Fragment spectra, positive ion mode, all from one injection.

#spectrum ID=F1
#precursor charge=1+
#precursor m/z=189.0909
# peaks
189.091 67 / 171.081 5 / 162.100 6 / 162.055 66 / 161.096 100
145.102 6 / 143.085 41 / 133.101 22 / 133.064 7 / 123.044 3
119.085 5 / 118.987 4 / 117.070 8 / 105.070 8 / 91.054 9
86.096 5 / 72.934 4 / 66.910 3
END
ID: Composition C12H13O2+; not identified further. tR 2.7 min.
Peaks: 189.091: C12H13O2+ (precursor); 171.081: C12H11O+ (loss of H2O); 161.096: C11H13O+ (loss of CO); 145.102: C11H13+ (loss of CO2); 143.085: C11H11+ (loss of CH2O2); 133.101: C10H13+ (loss of C2O2); 133.064: C9H9O+ (loss of C3H4O); 119.085: C9H11+ (loss of C3H2O2); 117.070: C9H9+ (loss of C3H4O2); 105.070: C8H9+ (loss of C4H4O2); 91.054: C7H7+ (loss of C5H6O2)
Candidates for C12H14O3 [M+H-H2O]+, with the chance of each: 7-(5-oxocyclopenten-1-yl)hept-5-ynoic acid, O=C(O)CCCC#CCC1=CCCC1=O 7%; 9-butylidene-8,10-dioxatricyclo[4.3.1.01,6]dec-4-en-7-one, CCCC=C1OC(=O)C23C=CCCC12O3 3%; not listed 90%

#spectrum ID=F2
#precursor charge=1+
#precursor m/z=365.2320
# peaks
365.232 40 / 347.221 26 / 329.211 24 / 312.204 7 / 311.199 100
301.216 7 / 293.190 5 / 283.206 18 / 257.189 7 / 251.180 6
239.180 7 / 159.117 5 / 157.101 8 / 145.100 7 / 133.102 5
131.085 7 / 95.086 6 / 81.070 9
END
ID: Likely formula C21H32O5 ([M+H]+, ion C21H33O5+). tR 3.1 min.
Peaks: 365.232: C21H33O5+ (precursor); 347.221: C21H31O4+ (loss of H2O); 329.211: C21H29O3+ (loss of 2 H2O); 311.199: C21H27O2+ (loss of 3 H2O); 301.216: C20H29O2+ (loss of CH2O2 + H2O); 293.190: C21H25O+ (loss of H8O4); 283.206: C20H27O+ (loss of CH6O4); 257.189: C18H25O+; 251.180: C19H23+; 239.180: C18H23+; 159.117: C12H15+; 157.101: C12H13+; 145.100: C11H13+; 133.102: C10H13+; 131.085: C10H11+; 95.086: C7H11+; 81.070: C6H9+
Candidates for C21H32O5 [M+H]+, with the chance of each: 3a,11b,21-Trihydroxy-20-oxo-5b-pregnan-18-al, CC12CCC(O)CC1CCC1C2C(O)CC2(C=O)C(C(=O)CO)CCC12 27%; Tetrahydrocortisone, CC12CCC(O)CC1CCC1C2C(=O)CC2(C)C1CCC2(O)C(=O)CO 16%; Tetrahydroaldosterone, CC12CCC(O)CC1CCC1C2C2CC3(C(O)O2)C(C(=O)CO)CCC13 5%; not listed 52%

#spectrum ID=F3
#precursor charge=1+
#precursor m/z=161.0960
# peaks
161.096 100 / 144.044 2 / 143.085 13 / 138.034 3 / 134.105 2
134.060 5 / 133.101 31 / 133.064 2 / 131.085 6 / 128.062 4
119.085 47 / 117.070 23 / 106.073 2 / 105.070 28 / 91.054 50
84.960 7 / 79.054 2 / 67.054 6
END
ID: Composition C11H13O+; not identified further. tR 2.7 min.
Peaks: 161.096: C11H13O+ (precursor); 143.085: C11H11+ (loss of H2O); 133.101: C10H13+ (loss of CO); 133.064: C9H9O+ (loss of C2H4); 131.085: C10H11+ (loss of CH2O); 119.085: C9H11+ (loss of C2H2O); 117.070: C9H9+ (loss of C2H4O); 105.070: C8H9+ (loss of C3H4O); 91.054: C7H7+ (loss of C4H6O); 79.054: C6H7+ (loss of C5H6O); 67.054: C5H7+ (loss of C6H6O)

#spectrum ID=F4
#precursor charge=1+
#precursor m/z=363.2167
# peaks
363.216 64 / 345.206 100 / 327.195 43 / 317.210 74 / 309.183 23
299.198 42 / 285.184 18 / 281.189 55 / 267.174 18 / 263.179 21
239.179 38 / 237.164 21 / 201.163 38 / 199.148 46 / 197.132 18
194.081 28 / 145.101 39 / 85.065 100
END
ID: Likely formula C21H30O5 ([M+H]+, ion C21H31O5+). tR 2.9 min.
Peaks: 363.216: C21H31O5+ (precursor); 345.206: C21H29O4+ (loss of H2O); 327.195: C21H27O3+ (loss of 2 H2O); 317.210: C20H29O3+ (loss of CH2O2); 285.184: C19H25O2+ (loss of C2H6O3); 281.189: C20H25O+ (loss of CH6O4); 267.174: C19H23O+ (loss of C2H8O4); 263.179: C20H23+; 239.179: C18H23+; 237.164: C18H21+; 201.163: C15H21+; 199.148: C15H19+; 197.132: C15H17+; 145.101: C11H13+; 85.065: C5H9O+
Candidates for C21H30O5 [M+H]+, with the chance of each: 5beta-Dihydroaldosterone, CC12CCC(=O)CC1CCC1C2C(O)CC2(C=O)C(C(=O)CO)CCC12 10%; CC(=O)C1CCC2C3CCC4CC(=O)CCC4(C)C3C(O)CC12C(=O)O 5%; not listed 85%

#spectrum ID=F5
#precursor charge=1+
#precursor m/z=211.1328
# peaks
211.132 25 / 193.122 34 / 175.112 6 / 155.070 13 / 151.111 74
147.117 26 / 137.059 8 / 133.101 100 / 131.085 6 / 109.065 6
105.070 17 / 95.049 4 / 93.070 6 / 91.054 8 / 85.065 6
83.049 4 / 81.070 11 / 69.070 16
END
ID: Putatively Jasmonic acid (C12H18O3, [M+H]+): CCC=CCC1C(=O)CCC1CC(=O)O Isomers are not excluded. tR 2.7 min.
Peaks: 211.132: C12H19O3+ (precursor); 193.122: C12H17O2+ (loss of H2O); 175.112: C12H15O+ (loss of 2 H2O); 155.070: C8H11O3+ (piece *CC1C(=O)CCC1CC(=O)O); 151.111: C10H15O+ (piece *C1CCC(=O)C1CC=CCC); 147.117: C11H15+ (loss of CH2O2 + H2O); 137.059: C8H9O2+ (loss of C4H10O); 133.101: C10H13+ (loss of C2H6O3); 131.085: C10H11+ (loss of C2H8O3); 109.065: C7H9O+; 105.070: C8H9+; 95.049: C6H7O+; 93.070: C7H9+; 91.054: C7H7+; 85.065: C5H9O+; 81.070: C6H9+; 69.070: C5H9+ (piece *CC=CCC)

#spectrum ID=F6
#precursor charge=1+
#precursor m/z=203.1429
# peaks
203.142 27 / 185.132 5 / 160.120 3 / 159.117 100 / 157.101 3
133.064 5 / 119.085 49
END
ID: Composition C14H19O+; not identified further. tR 3.0 min.
Peaks: 203.142: C14H19O+ (precursor); 185.132: C14H17+ (loss of H2O); 159.117: C12H15+ (loss of C2H4O); 133.064: C9H9O+ (loss of C5H10); 119.085: C9H11+ (loss of C5H8O)

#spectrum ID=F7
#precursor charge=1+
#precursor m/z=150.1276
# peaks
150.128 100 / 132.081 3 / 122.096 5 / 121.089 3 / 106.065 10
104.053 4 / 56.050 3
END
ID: Composition C10H16N+; not identified further. tR 2.9 min.
Peaks: 150.128: C10H16N+ (precursor); 122.096: C8H12N+ (loss of C2H4); 121.089: C8H11N+•; 106.065: C7H8N+ (loss of C3H8); 56.050: C3H6N+ (loss of C7H10)

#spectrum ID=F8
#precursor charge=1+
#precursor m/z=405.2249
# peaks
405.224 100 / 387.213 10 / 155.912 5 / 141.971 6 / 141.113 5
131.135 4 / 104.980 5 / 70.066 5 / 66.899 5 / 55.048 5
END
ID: Unknown. tR 2.8 min.

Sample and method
Organism: Rattus norvegicus
Instrument: Q Exactive
Preparation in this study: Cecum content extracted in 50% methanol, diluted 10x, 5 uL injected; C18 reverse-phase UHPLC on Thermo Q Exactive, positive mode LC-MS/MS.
Sample metadata: extract: 50% MeOH; material: cecum; method: C18 reverse phase, positive mode, Q Exactive; setting: site NY
Dataset: CMI - SEED - Cecum Metabolomics
Accession: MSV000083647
